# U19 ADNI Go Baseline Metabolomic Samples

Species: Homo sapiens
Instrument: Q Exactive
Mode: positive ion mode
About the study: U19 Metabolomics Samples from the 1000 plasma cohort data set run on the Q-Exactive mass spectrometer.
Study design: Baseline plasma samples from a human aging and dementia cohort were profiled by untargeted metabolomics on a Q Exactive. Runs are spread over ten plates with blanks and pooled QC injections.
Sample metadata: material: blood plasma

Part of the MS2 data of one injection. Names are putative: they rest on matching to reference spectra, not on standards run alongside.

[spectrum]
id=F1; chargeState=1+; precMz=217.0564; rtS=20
m=70.066;h=24
m=72.081;h=20
m=80.948;h=45
m=82.945;h=17
m=86.024;h=42 C3H4NO2+
m=102.055;h=23
m=113.035;h=133 C4H5N2O2+
m=113.071;h=15
m=114.055;h=22
m=131.045;h=48 C4H7N2O3+ (C2H2N2O2 lost)
m=156.040;h=999 C5H6N3O3+ (CH3NO2 lost)
m=157.024;h=30
m=157.043;h=59
m=158.081;h=20
m=159.076;h=43
m=172.096;h=29
m=174.051;h=348 C5H8N3O4+ (HNCO lost)
m=175.054;h=26
Interpretation: C6H9N4O5+; most likely C6H8N4O5 as [M+H]+. No structure assigned. Estimated probability 0.94.

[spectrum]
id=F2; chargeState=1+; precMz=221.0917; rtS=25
m=58.066;h=118 C3H8N+
m=85.029;h=122 C4H5O2+
m=90.977;h=241
m=111.969;h=81
m=119.049;h=115 C8H7O+
m=130.065;h=377 C9H8N+ (C2H5NO3 lost)
m=132.044;h=109 C8H6NO+ (C3H7NO2 lost)
m=145.049;h=250
m=157.076;h=458 C10H9N2+ (CH2O2 + H2O lost)
m=158.060;h=545 C10H8NO+ (CH5NO2 lost)
m=161.018;h=70
m=164.921;h=87
m=175.086;h=999 C10H11N2O+ (CH2O2 lost)
m=176.090;h=80
m=178.122;h=93
m=203.082;h=376 C11H11N2O2+ (H2O lost)
m=204.065;h=96 C11H10NO3+ (NH3 lost)
m=221.092;h=126 C11H13N2O3+ precursor
Interpretation: C11H13N2O3+; most likely C11H12N2O3 as [M+H]+. No structure assigned. Estimated probability 0.91.
Possible structures for C11H12N2O3 [M+H]+ (probability): 0.38 Oxindolylalanine, NC(CC1C(=O)Nc2ccccc21)C(=O)O; 0.06 2-amino-3-(3-hydroxyindol-3-yl)propanoic acid, NC(CC1(O)C=Nc2ccccc21)C(=O)O; 0.04 O=CC1CC2(O)c3ccccc3NC2(O)N1; 0.52 not listed

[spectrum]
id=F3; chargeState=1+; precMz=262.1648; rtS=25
m=59.978;h=46
m=60.082;h=125 C3H10N+
m=67.094;h=51
m=80.048;h=64
m=80.948;h=195
m=82.070;h=53
m=82.945;h=78
m=85.029;h=999 C4H5O2+
m=131.975;h=61
m=136.076;h=102 C8H10NO+
m=144.102;h=134 C7H14NO2+
m=145.049;h=102 C6H9O4+
m=172.097;h=130 C8H14NO3+ (C4H10O2 lost)
m=188.804;h=57
m=192.031;h=55
m=200.092;h=180 C9H14NO4+ (C3H10O lost)
m=216.032;h=154
m=262.165;h=726 C12H24NO5+ precursor
Interpretation: Level 3: CAR 5:0;O | C12H23NO5 | [M+H]+. Only the carbons, unsaturation and extra oxygens of the chain are known.

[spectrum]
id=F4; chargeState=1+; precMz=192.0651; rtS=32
m=94.065;h=282 C6H8N+ (C4H2O3 lost)
m=99.008;h=168 C4H3O3+ (C6H7N lost)
m=104.050;h=122 C7H6N+ (C3H4O3 lost)
m=128.019;h=101
m=129.055;h=30
m=132.044;h=124 C8H6NO+ (C2H4O2 lost)
m=133.065;h=29
m=135.044;h=36
m=146.060;h=999 C9H8NO+ (CH2O2 lost)
m=147.063;h=94
m=150.055;h=220 C8H8NO2+ (C2H2O lost)
m=150.935;h=34
m=164.070;h=63 C9H10NO2+ (CO lost)
m=168.940;h=37
m=170.973;h=44
m=174.055;h=384 C10H8NO2+ (H2O lost)
m=175.058;h=51
m=192.065;h=80 C10H10NO3+ precursor
Interpretation: The ion is C10H10NO3+. May be an in-source fragment. Estimated probability 1.00.

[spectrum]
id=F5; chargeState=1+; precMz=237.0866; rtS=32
m=94.066;h=469 C6H8N+
m=99.008;h=91 C4H3O3+
m=118.065;h=147 C8H8N+
m=120.044;h=89 C7H6NO+ (*c1ccccc1NC=O)
m=136.076;h=999 C8H10NO+
m=137.079;h=106
m=146.060;h=731 C9H8NO+ (C2H5NO3 lost)
m=147.063;h=89
m=150.055;h=336 C8H8NO2+ (*C(=O)c1ccccc1NC=O)
m=163.086;h=58 C9H11N2O+ (C2H2O3 lost)
m=164.070;h=172 C9H10NO2+ (*CC(=O)c1ccccc1NC=O)
m=174.055;h=702 C10H8NO2+ (CH5NO2 lost)
m=175.058;h=85
m=192.065;h=814 C10H10NO3+ (CH3NO lost)
m=193.069;h=111
m=202.050;h=319 C11H8NO3+ (H2O + NH3 lost)
m=220.060;h=274 C11H10NO4+ (NH3 lost)
m=237.087;h=86 C11H13N2O4+ precursor
Interpretation: Putatively Formylkynurenine (C11H12N2O4, [M+H]+): NC(CC(=O)c1ccccc1NC=O)C(=O)O. (Organic oxygen compounds / Organooxygen compounds)

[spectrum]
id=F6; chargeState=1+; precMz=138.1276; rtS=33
m=55.935;h=8
m=70.942;h=20
m=72.938;h=15
m=80.948;h=37
m=82.066;h=11 C5H8N+ (C4H8 lost)
m=88.953;h=14
m=93.070;h=26 C7H9+ (C2H7N lost)
m=96.081;h=16 C6H10N+ (C3H6 lost)
m=110.060;h=9
m=111.055;h=14
m=111.969;h=70
m=113.964;h=29
m=116.972;h=10
m=121.101;h=211 C9H13+ (NH3 lost)
m=122.105;h=22
m=128.951;h=29
m=129.979;h=21
m=138.128;h=999 C9H16N+ precursor
Interpretation: The ion is C9H16N+. Estimated probability 0.90.

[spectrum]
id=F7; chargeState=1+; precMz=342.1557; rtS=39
m=52.035;h=32
m=80.948;h=263
m=88.113;h=45 C5H14N+
m=105.034;h=155 C7H5O+
m=110.071;h=999 C5H8N3+
m=111.075;h=57
m=119.149;h=42
m=156.077;h=121 C6H10N3O2+
m=163.075;h=257 C10H11O2+
m=194.251;h=39
m=296.150;h=46
m=324.144;h=53
m=342.156;h=140 C17H20N5O3+ precursor
Interpretation: The ion is C17H20N5O3+. Likely class: Carboxylic acids and derivatives. Estimated probability 1.00.

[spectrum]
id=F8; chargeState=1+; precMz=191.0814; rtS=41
m=63.995;h=51
m=80.948;h=67
m=97.136;h=44
m=100.025;h=62
m=109.065;h=69 C7H9O+ (C3H2N2O lost)
m=128.019;h=362
m=133.065;h=93 C9H9O+ (CH2N2O lost)
m=137.060;h=128 C8H9O2+ (C2H2N2 lost)
m=149.940;h=87
m=149.961;h=85
m=167.951;h=130
m=168.940;h=103
m=168.946;h=127
m=169.948;h=76
m=173.071;h=999 C10H9N2O+ (H2O lost)
m=174.074;h=138
m=191.081;h=801 C10H11N2O2+ precursor
Interpretation: C10H11N2O2+; most likely C10H10N2O2 as [M+H]+. No structure assigned. Estimated probability 0.92.
Possible structures for C10H10N2O2 [M+H]+ (probability): 0.33 Procodazole, O=C(O)CCc1nc2ccccc2[nH]1; 0.05 4-[5-(hydroxymethyl)-1H-pyrazol-3-yl]phenol, OCc1cc(-c2ccc(O)cc2)n[nH]1; 0.62 not listed

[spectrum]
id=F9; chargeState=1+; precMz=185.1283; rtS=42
m=84.960;h=22
m=98.060;h=56 C5H8NO+ (C4H9NO lost)
m=100.076;h=70 C5H10NO+ (C4H7NO lost)
m=114.956;h=14
m=117.980;h=17
m=125.107;h=275 C7H13N2+ (C2H4O2 lost)
m=126.091;h=999 C7H12NO+ (C2H5NO lost)
m=127.095;h=86
m=128.951;h=12
m=143.118;h=145 C7H15N2O+ (C2H2O lost)
m=144.121;h=11
m=163.940;h=17
m=167.118;h=12
m=185.128;h=223 C9H17N2O2+ precursor
Interpretation: The ion is C9H17N2O2+. Estimated probability 1.00.

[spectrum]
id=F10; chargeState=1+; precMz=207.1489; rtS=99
m=58.066;h=999 C3H8N+
m=80.948;h=175
m=82.945;h=61
m=84.960;h=348
m=85.920;h=37
m=86.066;h=32
m=90.977;h=45
m=95.124;h=35
m=102.970;h=120
m=125.986;h=99
m=126.966;h=34
m=134.078;h=36
m=143.997;h=142
m=152.199;h=38
m=154.117;h=33
m=184.969;h=52
m=186.023;h=35
m=207.149;h=71 C12H19N2O+ precursor
Interpretation: C12H19N2O+; most likely C12H18N2O as [M+H]+. No structure assigned. Estimated probability 0.94.
Possible structures for C12H18N2O [M+H]+ (probability): 0.38 Norlidocaine, CCNCC(=O)Nc1c(C)cccc1C; 0.05 2-(dimethylamino)-N-(2,6-dimethylphenyl)acetamide, Cc1cccc(C)c1NC(=O)CN(C)C; 0.57 not listed

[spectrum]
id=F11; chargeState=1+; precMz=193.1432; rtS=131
m=57.034;h=43 C3H5O+
m=58.066;h=181
m=59.050;h=999 C3H7O+
m=80.948;h=84
m=89.060;h=43 C4H9O2+
m=93.070;h=51 C7H9+
m=95.987;h=44
m=98.005;h=41
m=107.960;h=71
m=128.019;h=79
m=130.017;h=94
m=135.044;h=404
m=138.066;h=168
m=141.970;h=78
m=142.845;h=47
m=142.978;h=67
m=149.060;h=58
m=170.973;h=209
Interpretation: The ion is C9H21O4+. Another ion of the same compound would help confirm this. Estimated probability 0.95.

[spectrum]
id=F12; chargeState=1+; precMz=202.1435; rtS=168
m=71.050;h=61 C4H7O+
m=81.070;h=59 C6H9+
m=93.070;h=96 C7H9+
m=95.086;h=64 C7H11+
m=107.086;h=355 C8H11+ (C2H9NO3 lost)
m=116.975;h=77
m=121.101;h=127 C9H13+ (CH7NO3 lost)
m=123.080;h=78 C8H11O+ (C2H9NO2 lost)
m=125.096;h=130 C8H13O+ (C2H7NO2 lost)
m=131.085;h=159 C10H11+ (H9NO3 lost)
m=132.970;h=141
m=148.076;h=106
m=149.096;h=750 C10H13O+ (2 H2O + NH3 lost)
m=150.099;h=89
m=160.964;h=75
m=167.106;h=999 C10H15O2+ (H2O + NH3 lost)
m=168.110;h=104
m=185.117;h=201 C10H17O3+ (NH3 lost)
Interpretation: C10H20NO3+; most likely C10H16O3 as [M+NH4]+. No structure assigned. Likely class: Lactones. Estimated probability 0.96.
Possible structures for C10H16O3 [M+NH4]+ (probability): 0.09 7-hydroxy-2,7-dimethyl-3-oxabicyclo[4.2.1]nonan-4-one, CC1OC(=O)CC2CC1CC2(C)O; 0.09 CC1(O)CCC2CC(=O)OC2(C)C1; 0.09 CC(=O)CCCCC1CCC(=O)O1 (in silico); 0.73 not listed

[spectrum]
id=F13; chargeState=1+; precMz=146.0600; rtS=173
m=60.082;h=20
m=64.928;h=43
m=84.960;h=14
m=88.953;h=15
m=91.055;h=43 C7H7+ (C2HNO lost)
m=100.076;h=36
m=100.112;h=111
m=101.116;h=19
m=103.106;h=15
m=105.954;h=73
m=118.065;h=999 C8H8N+ (CO lost)
m=119.069;h=113
m=120.117;h=15
m=121.966;h=46
m=122.969;h=18
m=123.964;h=258
m=146.060;h=533 C9H8NO+ precursor
Interpretation: The ion is C9H8NO+. Estimated probability 1.00.

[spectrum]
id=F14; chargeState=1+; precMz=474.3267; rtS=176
m=59.050;h=264 C3H7O+
m=73.949;h=77
m=80.948;h=101
m=87.045;h=106 C4H7O2+
m=89.060;h=999 C4H9O2+
m=103.076;h=88 C5H11O2+
m=114.055;h=80
m=133.086;h=631 C6H13O3+
m=147.102;h=72 C7H15O3+
m=190.981;h=70
m=361.705;h=83
m=364.155;h=76
Interpretation: C21H48NO10+; most likely C21H44O10 as [M+NH4]+. No structure assigned. Likely class: Organooxygen compounds. Estimated probability 0.97.
Possible structures for C21H44O10 [M+NH4]+ (probability): 0.12 CCOCCOCCOCCOCCOCCOCCOCCOCCOCCOC; 0.88 not listed

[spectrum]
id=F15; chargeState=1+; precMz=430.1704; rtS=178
m=80.948;h=114
m=85.029;h=160 C4H5O2+
m=90.977;h=292
m=113.024;h=78 C5H5O3+
m=141.018;h=206 C6H5O4+
m=142.939;h=102
m=145.101;h=82 C11H13+
m=158.964;h=164
m=159.029;h=119 C6H7O5+
m=163.075;h=60 C10H11O2+
m=173.096;h=437 C12H13O+
m=174.099;h=57
m=191.106;h=538 C12H15O2+
m=192.110;h=81
m=219.101;h=999 C13H15O3+
m=220.105;h=212
m=226.951;h=158
m=377.123;h=103 C19H21O8+ (2 H2O + NH3 lost)
Interpretation: C19H28NO10+; most likely C19H24O10 as [M+NH4]+. No structure assigned. Estimated probability 0.99.
Possible structures for C19H24O10 [M+NH4]+ (probability): 0.14 CC(Cc1ccc(C(C)C(=O)OC2OC(C(=O)O)C(O)C(O)C2O)cc1)C(=O)O; 0.04 CC(Cc1ccc(C(C)C(=O)O)cc1)C(=O)OC1OC(C(=O)O)C(O)C(O)C1O (in silico); 0.82 not listed

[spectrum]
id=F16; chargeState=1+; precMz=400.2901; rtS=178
m=59.050;h=822 C3H7O+
m=61.063;h=62
m=63.019;h=64
m=71.086;h=72 C5H11+
m=73.029;h=61 C3H5O2+
m=78.103;h=62
m=80.948;h=161
m=82.945;h=85
m=87.044;h=97 C4H7O2+
m=89.060;h=999 C4H9O2+
m=90.977;h=137
m=101.060;h=116 C5H9O2+
m=103.076;h=622 C5H11O2+
m=114.928;h=63
m=128.954;h=130
m=133.086;h=317 C6H13O3+
m=147.101;h=214 C7H15O3+
m=383.263;h=114 C18H39O8+ (NH3 lost)
Interpretation: C18H42NO8+; most likely C18H38O8 as [M+NH4]+. No structure assigned. Likely class: Organooxygen compounds. Estimated probability 0.96.

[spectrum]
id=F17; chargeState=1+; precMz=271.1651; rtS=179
m=55.055;h=78 C4H7+
m=82.945;h=48
m=83.061;h=131 C4H7N2+
m=84.045;h=302 C4H6NO+
m=90.977;h=174
m=97.102;h=122 C7H13+
m=101.071;h=148 C4H9N2O+
m=125.096;h=232 C8H13O+
m=129.066;h=287 C5H9N2O2+
m=130.050;h=999 C5H8NO3+
m=131.053;h=60
m=135.003;h=46
m=142.123;h=156 C8H16NO+
m=147.076;h=301 C5H11N2O3+
m=192.911;h=49
m=248.899;h=40
m=254.139;h=48 C13H20NO4+ (NH3 lost)
m=271.166;h=85 C13H23N2O4+ precursor
Interpretation: C13H23N2O4+; most likely C13H22N2O4 as [M+H]+. No structure assigned. Likely class: Carboxylic acids and derivatives. Estimated probability 0.91.

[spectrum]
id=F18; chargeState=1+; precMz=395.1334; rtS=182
m=80.948;h=102
m=85.029;h=67 C4H5O2+
m=91.055;h=292 C7H7+
m=107.866;h=40
m=134.001;h=41
m=138.982;h=41
m=141.018;h=90 C6H5O4+
m=145.101;h=97 C11H13+
m=154.074;h=42
m=173.096;h=61 C12H13O+
m=191.107;h=999 C12H15O2+
m=192.110;h=166
m=219.102;h=56 C13H15O3+
m=245.794;h=43
m=279.038;h=44
m=291.121;h=48
m=295.782;h=43
m=378.206;h=134
Interpretation: The ion is C19H23O9+. Estimated probability 0.92.
Possible structures for C19H24O10 [M+H-H2O]+ (probability): 0.30 CC(Cc1ccc(C(C)C(=O)OC2OC(C(=O)O)C(O)C(O)C2O)cc1)C(=O)O; 0.70 not listed

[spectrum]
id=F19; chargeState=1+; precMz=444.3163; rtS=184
m=59.050;h=479 C3H7O+
m=80.948;h=43
m=87.044;h=82 C4H7O2+
m=89.060;h=999 C4H9O2+
m=90.063;h=63
m=90.977;h=81
m=101.060;h=114 C5H9O2+
m=103.076;h=335 C5H11O2+
m=107.071;h=44 C4H11O3+
m=133.086;h=351 C6H13O3+
m=147.101;h=211 C7H15O3+
m=149.920;h=51
m=161.117;h=44 C8H17O3+
m=191.128;h=150 C9H19O4+
m=205.143;h=74 C10H21O4+
m=243.265;h=47
m=420.448;h=56
m=441.473;h=48
Interpretation: C20H46NO9+; most likely C20H42O9 as [M+NH4]+. No structure assigned. Estimated probability 0.97.

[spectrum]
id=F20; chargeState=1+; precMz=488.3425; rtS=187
m=59.050;h=315 C3H7O+
m=80.948;h=137
m=87.044;h=79 C4H7O2+
m=89.060;h=999 C4H9O2+
m=90.977;h=152
m=101.060;h=108 C5H9O2+
m=103.076;h=137 C5H11O2+
m=109.086;h=56
m=109.971;h=62
m=133.086;h=524 C6H13O3+
m=134.089;h=76
m=143.968;h=56
m=147.101;h=270 C7H15O3+
m=158.964;h=59
m=177.113;h=73 C8H17O4+
m=191.128;h=70 C9H19O4+
m=250.985;h=70
m=430.087;h=69
Interpretation: C22H50NO10+; most likely C22H46O10 as [M+NH4]+. No structure assigned. Likely class: Organooxygen compounds. Estimated probability 0.96.
Possible structures for C22H46O10 [M+NH4]+ (probability): 0.28 CCCOCCOCCOCCOCCOCCOCCOCCOCCOCCOC; 0.11 COCCOCCOCCOCCOCCOCCOCCOCCOCCOC(C)C; 0.61 not listed

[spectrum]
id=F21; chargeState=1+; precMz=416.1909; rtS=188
m=57.071;h=43 C4H9+
m=71.086;h=41 C5H11+
m=85.029;h=47 C4H5O2+
m=90.977;h=122
m=129.054;h=53 C6H9O3+
m=141.018;h=67 C6H5O4+
m=147.065;h=51 C6H11O4+
m=159.117;h=999 C12H15+
m=160.120;h=117
m=177.127;h=45 C12H17O+
m=193.890;h=45
m=199.112;h=64 C14H15O+
m=240.093;h=42
m=246.179;h=44
m=278.875;h=47
m=299.127;h=55
m=346.734;h=46
m=363.143;h=169 C19H23O7+ (2 H2O + NH3 lost)
Interpretation: C19H30NO9+; most likely C19H26O9 as [M+NH4]+. No structure assigned. Estimated probability 0.94.

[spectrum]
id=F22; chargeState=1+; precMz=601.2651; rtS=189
m=191.118;h=82 C11H15N2O+
m=224.107;h=159 C15H14NO+
m=227.118;h=120 C14H15N2O+
m=255.112;h=999 C15H15N2O2+
m=256.116;h=224
m=257.129;h=82 C15H17N2O2+
m=267.112;h=111 C16H15N2O2+
m=283.107;h=191 C16H15N2O3+
m=284.111;h=48
m=284.127;h=78
m=285.123;h=408 C16H17N2O3+
m=286.127;h=56
m=299.138;h=249 C17H19N2O3+
m=300.146;h=131
m=301.118;h=806 C16H17N2O4+
m=301.154;h=387
m=302.121;h=151
m=302.156;h=59
Interpretation: C33H37N4O7+; most likely C33H36N4O7 as [M+H]+. No structure assigned. Likely class: Tetrapyrroles and derivatives. Estimated probability 0.96.

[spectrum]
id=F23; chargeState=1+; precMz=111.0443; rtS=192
m=53.039;h=35
m=55.019;h=74 C3H3O+ (C3H4O lost)
m=55.055;h=999 C4H7+ (C2O2 lost)
m=56.058;h=43
m=65.039;h=41 C5H5+ (CH2O2 lost)
m=67.055;h=42 C5H7+ (CO2 lost)
m=69.034;h=26
m=70.066;h=54
m=83.050;h=991 C5H7O+ (CO lost)
m=84.053;h=48
m=84.081;h=37
m=87.004;h=161
m=88.005;h=55
m=93.045;h=27
m=96.010;h=33
m=98.008;h=29
m=105.003;h=25
m=111.044;h=111 C6H7O2+ precursor
Interpretation: The ion is C6H7O2+. May be an in-source fragment. Estimated probability 1.00.

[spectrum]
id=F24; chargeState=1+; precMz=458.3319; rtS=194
m=59.050;h=999 C3H7O+
m=69.941;h=57
m=80.948;h=88
m=89.060;h=586 C4H9O2+
m=90.977;h=86
m=96.991;h=56 C4HO3+
m=101.060;h=102 C5H9O2+
m=103.076;h=642 C5H11O2+
m=133.086;h=101 C6H13O3+
m=147.101;h=331 C7H15O3+
m=161.117;h=164 C8H17O3+
m=200.836;h=56
m=205.143;h=115 C10H21O4+
m=227.186;h=56
m=260.104;h=63
m=283.904;h=65
m=313.039;h=62
m=389.893;h=62
Interpretation: C21H48NO9+; most likely C21H44O9 as [M+NH4]+. No structure assigned. Likely class: Organooxygen compounds. Estimated probability 0.95.
Possible structures for C21H44O9 [M+NH4]+ (probability): 0.17 CCCCOCCOCCOCCOCCOCCOCCOCCOCCOC; 0.83 not listed

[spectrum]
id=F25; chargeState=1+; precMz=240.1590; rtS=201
m=58.066;h=19
m=91.055;h=11
m=105.070;h=16
m=107.049;h=43 C7H7O+
m=117.070;h=30
m=119.086;h=19
m=123.117;h=11
m=147.080;h=13
m=159.117;h=315 C12H15+ (CH7NO3 lost)
m=160.120;h=58
m=163.075;h=568 C10H11O2+ (C3H11NO lost)
m=164.079;h=70
m=177.091;h=45 C11H13O2+ (C2H9NO lost)
m=205.122;h=999 C13H17O2+ (H2O + NH3 lost)
m=206.125;h=163
m=222.149;h=66 C13H20NO2+ (H2O lost)
m=223.152;h=12
m=240.159;h=92 C13H22NO3+ precursor
Interpretation: The ion is C13H22NO3+. Likely class: Phenylpropanoic acids. Estimated probability 1.00.

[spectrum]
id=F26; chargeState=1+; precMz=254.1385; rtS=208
m=80.948;h=63
m=82.945;h=47
m=90.977;h=80
m=128.954;h=38
m=145.101;h=174 C11H13+
m=146.104;h=33
m=163.075;h=263 C10H11O2+ (C3H9NO2 lost)
m=173.096;h=55 C12H13O+ (CH7NO3 lost)
m=175.203;h=27
m=187.940;h=28
m=191.106;h=999 C12H15O2+ (CH5NO2 lost)
m=192.110;h=144
m=193.867;h=27
m=219.101;h=904 C13H15O3+ (H2O + NH3 lost)
m=220.105;h=124
m=237.112;h=44 C13H17O4+ (NH3 lost)
m=240.833;h=27
m=254.138;h=507 C13H20NO4+ precursor
Interpretation: [M+NH4]+ of C13H16O4: Ibuprofen carboxy acid, CC(Cc1ccc(C(C)C(=O)O)cc1)C(=O)O. Likely class: Phenylpropanoic acids. Estimated probability 0.91.
Possible structures for C13H16O4 [M+NH4]+ (probability): 0.91 Ibuprofen carboxy acid, CC(Cc1ccc(C(C)C(=O)O)cc1)C(=O)O; 0.09 not listed

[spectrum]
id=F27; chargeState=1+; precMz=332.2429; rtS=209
m=60.081;h=95 C3H10N+
m=69.070;h=44 C5H9+
m=80.948;h=126
m=85.029;h=999 C4H5O2+
m=86.032;h=41
m=92.990;h=33
m=103.039;h=52 C4H7O3+
m=122.917;h=32
m=128.954;h=165
m=135.117;h=52 C10H15+
m=145.050;h=79 C6H9O4+
m=149.060;h=519 C9H9O2+
m=150.063;h=45
m=153.127;h=47 C10H17O+
m=186.885;h=33
m=255.159;h=79 C14H23O4+ (C3H11NO lost)
m=273.170;h=35
m=332.243;h=881 C17H34NO5+ precursor
Interpretation: Level 3: CAR 10:0;O | C17H33NO5 | [M+H]+.

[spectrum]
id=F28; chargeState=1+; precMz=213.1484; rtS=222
m=67.055;h=208 C5H7+
m=81.070;h=380 C6H9+
m=88.076;h=420
m=91.055;h=218 C7H7+
m=95.086;h=596 C7H11+
m=97.065;h=343 C6H9O+
m=109.102;h=215 C8H13+
m=111.081;h=310 C7H11O+
m=119.086;h=999 C9H11+ (C3H10O3 lost)
m=133.101;h=355 C10H13+ (C2H8O3 lost)
m=135.117;h=536 C10H15+ (C2H6O3 lost)
m=137.096;h=234 C9H13O+ (C3H8O2 lost)
m=149.133;h=205 C11H17+ (CH2O2 + H2O lost)
m=159.117;h=311 C12H15+ (3 H2O lost)
m=161.132;h=411
m=177.127;h=670 C12H17O+ (2 H2O lost)
m=179.143;h=219
m=195.138;h=674 C12H19O2+ (H2O lost)
Interpretation: The ion is C12H21O3+. Estimated probability 0.99.

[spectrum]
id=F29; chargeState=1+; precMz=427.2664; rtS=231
m=57.071;h=64 C4H9+
m=59.050;h=267 C3H7O+
m=64.960;h=39
m=80.948;h=86
m=89.060;h=274 C4H9O2+
m=90.977;h=151
m=96.922;h=69
m=133.086;h=125 C6H13O3+
m=148.069;h=43
m=159.138;h=75 C9H19O2+
m=163.838;h=44
m=226.151;h=49
m=306.196;h=44
m=322.873;h=52
m=400.435;h=53
m=405.228;h=48
m=420.491;h=54
m=427.266;h=999 C21H40NaO7+ precursor
Interpretation: C21H40NaO7+; most likely C21H40O7 as [M+Na]+. No structure assigned. Another ion of the same compound would help confirm this. Estimated probability 0.91.
